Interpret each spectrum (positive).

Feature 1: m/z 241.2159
55.0550(32.7) [C4H7+]
57.0707(60.3) [C4H9+]
67.0549(24.1) [C5H7+]
69.0706(100.0) [C5H9+]
71.0862(48.6) [C5H11+]
81.0705(50.9) [C6H9+]
83.0861(77.3) [C6H11+]
85.1017(25.9) [C6H13+]
93.0705(30.8) [C7H9+]
95.0860(46.5) [C7H11+]
97.0653(28.3) [C6H9O+]
97.1017(60.5) [C7H13+]
107.0861(28.9) [C8H11+]
109.1015(30.8) [C8H13+]
121.1013(36.3) [C9H13+]
135.1169(49.5)
149.1325(47.8)
205.1952(57.1) [C15H25+]
Assignment: Ion formula C15H29O2+; adduct and structure open. Elutes at 5.9 min.

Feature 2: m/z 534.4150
95.0858(1.5)
154.1225(8.7) [C9H16NO+]
178.1229(1.1)
194.1537(1.2)
196.1332(100.0) [C11H18NO2+]
214.1437(1.4)
238.1436(2.0)
256.1541(56.5) [C13H22NO4+]
534.4152(19.2) [precursor]
Assignment: Best ion formula, uncertain: C32H56NO5+. Elutes at 5.9 min.

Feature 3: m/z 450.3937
67.0548(6.1) [C5H7+]
81.0707(7.2) [C6H9+]
93.0701(5.3) [C7H9+]
95.0859(9.2) [C7H11+]
123.0804(8.2) [C8H11O+]
152.1064(5.8) [C9H14NO+]
154.1225(100.0) [C9H16NO+]
166.1227(13.2) [C10H16NO+]
170.1176(7.0) [C9H16NO2+]
172.1332(15.4) [C9H18NO2+]
194.1542(7.1) [C12H20NO+]
212.1646(8.0) [C12H22NO2+]
250.2165(9.6) [C16H28NO+]
264.2330(17.4) [C17H30NO+]
276.1959(17.2)
279.2677(48.0) [C19H35O+]
294.2065(6.3) [C17H28NO3+]
450.3966(31.9) [precursor]
Assignment: Ion formula C28H52NO3+; adduct and structure open. Elutes at 5.9 min.

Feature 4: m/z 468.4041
60.0452(1.6)
95.0858(1.6)
137.0960(2.1)
154.1226(10.0) [C9H16NO+]
168.1381(1.6)
196.1332(92.9) [C11H18NO2+]
214.1437(100.0) [C11H20NO3+]
279.2680(2.6)
468.4046(34.3) [precursor]
Assignment: Ion formula C28H54NO4+; adduct and structure open. Elutes at 5.9 min.

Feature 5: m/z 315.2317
67.0550(14.2) [C5H7+]
81.0704(22.9) [C6H9+]
93.0704(12.7) [C7H9+]
95.0859(22.3) [C7H11+]
105.0702(16.0) [C8H9+]
109.1014(11.6) [C8H13+]
117.0701(13.5) [C9H9+]
119.0859(18.4) [C9H11+]
131.0854(24.5) [C10H11+]
133.1013(11.1) [C10H13+]
145.1010(16.6) [C11H13+]
157.1012(12.4) [C12H13+]
171.1163(17.3) [C13H15+]
173.1325(13.4) [C13H17+]
185.1326(13.5) [C14H17+]
269.2261(29.1) [C20H29+]
297.2210(13.3) [C21H29O+]
315.2313(100.0) [precursor]
Assignment: Ion formula C21H31O2+; adduct and structure open. Elutes at 5.9 min.

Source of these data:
Organism or sample type: Homo sapiens
Acquired on: Q Exactive
Method: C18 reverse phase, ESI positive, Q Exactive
Time: visit T3
Clinical group: rheumatoid arthritis
Treatment: anti-inflammatory diet
Material: feces
Extract: methanol-water (1:1)
Dataset: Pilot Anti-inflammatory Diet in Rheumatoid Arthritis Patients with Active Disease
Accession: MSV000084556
